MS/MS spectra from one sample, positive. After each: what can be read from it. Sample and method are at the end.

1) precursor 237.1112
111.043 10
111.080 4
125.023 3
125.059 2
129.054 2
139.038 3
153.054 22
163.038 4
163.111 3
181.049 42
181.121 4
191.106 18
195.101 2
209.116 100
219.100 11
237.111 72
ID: Composition C13H17O4+; not identified further. Retention time: 8.1 min.
Peak formulas, by exact mass: 111.043 C6H7O2+ | 111.080 C7H11O+ | 153.054 C8H9O3+ | 181.049 C9H9O4+ | 191.106 C12H15O2+ | 209.116 C12H17O3+ | 219.100 C13H15O3+ | 237.111 C13H17O4+ precursor

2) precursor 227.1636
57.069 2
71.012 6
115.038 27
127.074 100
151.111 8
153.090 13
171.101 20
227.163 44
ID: Composition C13H23O3+; not identified further. Retention time: 8.2 min.
Peak formulas, by exact mass: 71.012 C3H3O2+ | 115.038 C5H7O3+ | 127.074 C7H11O2+ | 151.111 C10H15O+ | 153.090 C9H13O2+ | 171.101 C9H15O3+ | 227.163 C13H23O3+ precursor

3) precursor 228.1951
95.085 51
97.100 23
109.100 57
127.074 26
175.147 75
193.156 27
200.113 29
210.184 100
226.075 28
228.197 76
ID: Likely formula C13H25NO2 ([M+H]+, ion C13H26NO2+). Retention time: 8.3 min.
Peak formulas, by exact mass: 95.085 C7H11+ | 97.100 C7H13+ | 109.100 C8H13+ | 127.074 C7H11O2+ | 175.147 C13H19+ | 193.156 C13H21O+ | 210.184 C13H24NO+
Structure candidates for C13H25NO2 [M+H]+, most likely first: 13-aminotridec-8-enoic acid, NCCCCC=CCCCCCCC(=O)O (0.44) | none of these (0.56)

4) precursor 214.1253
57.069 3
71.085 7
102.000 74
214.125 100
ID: [M+H]+ of C11H19NOS: Octhilinone, CCCCCCCCn1sccc1=O. Retention time: 8.3 min.
Peak formulas, by exact mass: 71.085 C5H11+ (piece *CCCCC) | 102.000 C3H4NOS+ | 214.125 C11H20NOS+ precursor
Structure candidates for C11H19NOS [M+H]+, most likely first: Octhilinone, CCCCCCCCn1sccc1=O (0.97) | none of these (0.03)

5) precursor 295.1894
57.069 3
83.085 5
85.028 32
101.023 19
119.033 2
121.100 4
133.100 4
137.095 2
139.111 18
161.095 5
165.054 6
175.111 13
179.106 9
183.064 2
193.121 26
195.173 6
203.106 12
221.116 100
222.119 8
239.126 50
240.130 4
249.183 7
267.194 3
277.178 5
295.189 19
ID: Likely formula C17H26O4 ([M+H]+, ion C17H27O4+). Retention time: 8.4 min.
Peak formulas, by exact mass: 83.085 C6H11+ | 85.028 C4H5O2+ | 101.023 C4H5O3+ | 121.100 C9H13+ | 133.100 C10H13+ | 139.111 C9H15O+ | 161.095 C11H13O+ | 165.054 C9H9O3+ | 175.111 C12H15O+ | 179.106 C11H15O2+ | 193.121 C12H17O2+ | 195.173 C13H23O+ | 221.116 C13H17O3+ | 239.126 C13H19O4+ | 249.183 C16H25O2+ | 277.178 C17H25O3+ | 295.189 C17H27O4+ precursor

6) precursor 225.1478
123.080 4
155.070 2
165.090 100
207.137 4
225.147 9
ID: Composition C13H21O3+; not identified further. Retention time: 8.5 min.
Peak formulas, by exact mass: 165.090 C10H13O2+ | 207.137 C13H19O2+ | 225.147 C13H21O3+ precursor

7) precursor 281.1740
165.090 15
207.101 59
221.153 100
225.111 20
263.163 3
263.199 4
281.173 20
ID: Likely formula C16H24O4 ([M+H]+, ion C16H25O4+). Retention time: 8.5 min.
Peak formulas, by exact mass: 165.090 C10H13O2+ | 207.101 C12H15O3+ | 221.153 C14H21O2+ | 225.111 C12H17O4+ | 281.173 C16H25O4+ precursor

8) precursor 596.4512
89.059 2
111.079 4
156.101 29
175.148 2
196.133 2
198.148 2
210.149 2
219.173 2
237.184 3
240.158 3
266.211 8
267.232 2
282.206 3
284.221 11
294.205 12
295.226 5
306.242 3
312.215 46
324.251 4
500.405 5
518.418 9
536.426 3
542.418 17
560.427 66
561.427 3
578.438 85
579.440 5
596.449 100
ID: Composition C34H62NO7+; not identified further. Retention time: 8.5 min.
Peak formulas, by exact mass: 111.079 C7H11O+ | 156.101 C8H14NO2+ | 266.211 C16H28NO2+ | 284.221 C16H30NO3+ | 294.205 C17H28NO3+ | 312.215 C17H30NO4+ | 324.251 C19H34NO3+ | 518.418 C32H56NO4+ | 542.418 C34H56NO4+ | 560.427 C34H58NO5+ | 578.438 C34H60NO6+ | 596.449 C34H62NO7+ precursor

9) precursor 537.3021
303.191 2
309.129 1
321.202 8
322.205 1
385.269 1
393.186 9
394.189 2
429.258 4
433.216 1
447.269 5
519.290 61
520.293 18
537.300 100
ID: Likely formula C27H46O9 ([M+Na]+, ion C27H46NaO9+). Retention time: 8.6 min.
Peak formulas, by exact mass: 321.202 C17H30NaO4+ | 393.186 C19H30NaO7+ | 429.258 C24H38NaO5+ | 447.269 C24H40NaO6+ | 519.290 C27H44NaO8+ | 537.300 C27H46NaO9+ precursor

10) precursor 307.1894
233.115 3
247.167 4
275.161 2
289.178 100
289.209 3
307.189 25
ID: Likely formula C18H26O4 ([M+H]+, ion C18H27O4+). Retention time: 8.6 min.
Peak formulas, by exact mass: 247.167 C16H23O2+ | 289.178 C18H25O3+ | 307.189 C18H27O4+ precursor

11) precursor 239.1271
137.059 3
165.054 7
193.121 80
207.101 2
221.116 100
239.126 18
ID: Composition C13H19O4+; not identified further. Retention time: 8.8 min.
Peak formulas, by exact mass: 165.054 C9H9O3+ | 193.121 C12H17O2+ | 221.116 C13H17O3+ | 239.126 C13H19O4+ precursor

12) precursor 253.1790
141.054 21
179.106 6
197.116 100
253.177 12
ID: Likely formula C15H24O3 ([M+H]+, ion C15H25O3+). Retention time: 8.9 min.
Peak formulas, by exact mass: 141.054 C7H9O3+ | 179.106 C11H15O2+ | 197.116 C11H17O3+ | 253.177 C15H25O3+ precursor

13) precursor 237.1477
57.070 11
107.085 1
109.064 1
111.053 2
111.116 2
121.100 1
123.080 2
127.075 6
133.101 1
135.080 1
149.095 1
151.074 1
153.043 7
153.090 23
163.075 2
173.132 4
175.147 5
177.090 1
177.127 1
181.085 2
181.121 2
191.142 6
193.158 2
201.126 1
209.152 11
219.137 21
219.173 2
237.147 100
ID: Composition C14H21O3+; not identified further. Retention time: 8.9 min.
Peak formulas, by exact mass: 57.070 C4H9+ | 107.085 C8H11+ | 109.064 C7H9O+ | 111.116 C8H15+ | 121.100 C9H13+ | 123.080 C8H11O+ | 127.075 C7H11O2+ | 133.101 C10H13+ | 135.080 C9H11O+ | 149.095 C10H13O+ | 151.074 C9H11O2+ | 153.090 C9H13O2+ | 163.075 C10H11O2+ | 173.132 C13H17+ | 175.147 C13H19+ | 177.090 C11H13O2+ | 177.127 C12H17O+ | 181.085 C10H13O3+ | 181.121 C11H17O2+ | 191.142 C13H19O+ | 193.158 C13H21O+ | 201.126 C14H17O+ | 209.152 C13H21O2+ | 219.137 C14H19O2+ | 237.147 C14H21O3+ precursor

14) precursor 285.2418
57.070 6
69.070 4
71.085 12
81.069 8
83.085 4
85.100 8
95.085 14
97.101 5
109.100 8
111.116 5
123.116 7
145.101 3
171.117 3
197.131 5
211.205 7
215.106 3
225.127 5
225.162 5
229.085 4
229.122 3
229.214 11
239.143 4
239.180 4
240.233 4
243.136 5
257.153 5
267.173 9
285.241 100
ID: Composition C17H33O3+; not identified further. Retention time: 9.0 min.
Peak formulas, by exact mass: 57.070 C4H9+ | 69.070 C5H9+ | 71.085 C5H11+ | 81.069 C6H9+ | 83.085 C6H11+ | 85.100 C6H13+ | 95.085 C7H11+ | 97.101 C7H13+ | 109.100 C8H13+ | 111.116 C8H15+ | 123.116 C9H15+ | 211.205 C14H27O+ | 229.214 C14H29O2+ | 285.241 C17H33O3+ precursor

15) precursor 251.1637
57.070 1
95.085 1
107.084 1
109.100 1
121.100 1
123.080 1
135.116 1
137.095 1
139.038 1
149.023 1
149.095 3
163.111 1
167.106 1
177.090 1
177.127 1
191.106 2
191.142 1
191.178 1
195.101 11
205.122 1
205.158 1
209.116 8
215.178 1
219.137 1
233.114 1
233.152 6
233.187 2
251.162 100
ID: Composition C15H23O3+; not identified further. Retention time: 9.0 min.
Peak formulas, by exact mass: 57.070 C4H9+ | 95.085 C7H11+ | 107.084 C8H11+ | 109.100 C8H13+ | 121.100 C9H13+ | 123.080 C8H11O+ | 135.116 C10H15+ | 137.095 C9H13O+ | 139.038 C7H7O3+ | 149.095 C10H13O+ | 163.111 C11H15O+ | 167.106 C10H15O2+ | 177.090 C11H13O2+ | 177.127 C12H17O+ | 191.106 C12H15O2+ | 191.142 C13H19O+ | 195.101 C11H15O3+ | 205.122 C13H17O2+ | 205.158 C14H21O+ | 209.116 C12H17O3+ | 219.137 C14H19O2+ | 233.152 C15H21O2+ | 251.162 C15H23O3+ precursor

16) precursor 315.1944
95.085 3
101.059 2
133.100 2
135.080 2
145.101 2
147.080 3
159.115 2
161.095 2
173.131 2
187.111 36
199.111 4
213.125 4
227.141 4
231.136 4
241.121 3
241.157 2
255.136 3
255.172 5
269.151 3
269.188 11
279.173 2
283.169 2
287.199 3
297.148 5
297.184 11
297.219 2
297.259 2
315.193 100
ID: Composition C20H27O3+; not identified further. Class: Prenol lipids. Retention time: 9.2 min.
Peak formulas, by exact mass: 95.085 C7H11+ | 101.059 C5H9O2+ | 133.100 C10H13+ | 135.080 C9H11O+ | 145.101 C11H13+ | 147.080 C10H11O+ | 159.115 C12H15+ | 161.095 C11H13O+ | 173.131 C13H17+ | 187.111 C13H15O+ | 199.111 C14H15O+ | 213.125 C15H17O+ | 227.141 C16H19O+ | 231.136 C15H19O2+ | 241.121 C16H17O2+ | 241.157 C17H21O+ | 255.136 C17H19O2+ | 255.172 C18H23O+ | 269.151 C18H21O2+ | 269.188 C19H25O+ | 279.173 C20H23O+ | 287.199 C19H27O2+ | 297.184 C20H25O2+ | 315.193 C20H27O3+ precursor

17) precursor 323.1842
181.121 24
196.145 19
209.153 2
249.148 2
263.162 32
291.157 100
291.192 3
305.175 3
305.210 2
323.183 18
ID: Likely formula C18H26O5 ([M+H]+, ion C18H27O5+). Retention time: 9.2 min.
Peak formulas, by exact mass: 181.121 C11H17O2+ | 263.162 C16H23O3+ | 291.157 C17H23O4+ | 323.183 C18H27O5+ precursor

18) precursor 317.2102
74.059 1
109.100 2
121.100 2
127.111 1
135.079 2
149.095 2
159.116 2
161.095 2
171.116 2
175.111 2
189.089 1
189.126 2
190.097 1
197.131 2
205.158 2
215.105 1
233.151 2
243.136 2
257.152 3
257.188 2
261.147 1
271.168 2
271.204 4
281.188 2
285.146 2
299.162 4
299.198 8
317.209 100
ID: Composition C20H29O3+; not identified further. Retention time: 9.2 min.
Peak formulas, by exact mass: 109.100 C8H13+ | 121.100 C9H13+ | 127.111 C8H15O+ | 135.079 C9H11O+ | 149.095 C10H13O+ | 159.116 C12H15+ | 161.095 C11H13O+ | 171.116 C13H15+ | 175.111 C12H15O+ | 189.089 C12H13O2+ | 189.126 C13H17O+ | 190.097 C12H14O2+• | 197.131 C15H17+ | 205.158 C14H21O+ | 215.105 C14H15O2+ | 243.136 C16H19O2+ | 257.152 C17H21O2+ | 257.188 C18H25O+ | 261.147 C16H21O3+ | 271.168 C18H23O2+ | 271.204 C19H27O+ | 281.188 C20H25O+ | 299.198 C20H27O2+ | 317.209 C20H29O3+ precursor

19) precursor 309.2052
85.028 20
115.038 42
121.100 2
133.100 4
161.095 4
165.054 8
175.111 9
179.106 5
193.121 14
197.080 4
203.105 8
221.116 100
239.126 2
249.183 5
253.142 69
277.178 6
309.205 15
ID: Composition C18H29O4+; not identified further. Retention time: 9.4 min.
Peak formulas, by exact mass: 85.028 C4H5O2+ | 115.038 C5H7O3+ | 165.054 C9H9O3+ | 175.111 C12H15O+ | 179.106 C11H15O2+ | 193.121 C12H17O2+ | 197.080 C10H13O4+ | 221.116 C13H17O3+ | 249.183 C16H25O2+ | 253.142 C14H21O4+ | 277.178 C17H25O3+ | 309.205 C18H29O4+ precursor

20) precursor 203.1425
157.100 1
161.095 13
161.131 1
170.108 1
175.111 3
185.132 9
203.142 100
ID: Composition C14H19O+; not identified further. Retention time: 9.4 min.
Peak formulas, by exact mass: 157.100 C12H13+ | 161.095 C11H13O+ | 161.131 C12H17+ | 175.111 C12H15O+ | 185.132 C14H17+ | 203.142 C14H19O+ precursor

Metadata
Source given for the study: environmental samples
Instrument: LTQ Orbitrap Elite
Material: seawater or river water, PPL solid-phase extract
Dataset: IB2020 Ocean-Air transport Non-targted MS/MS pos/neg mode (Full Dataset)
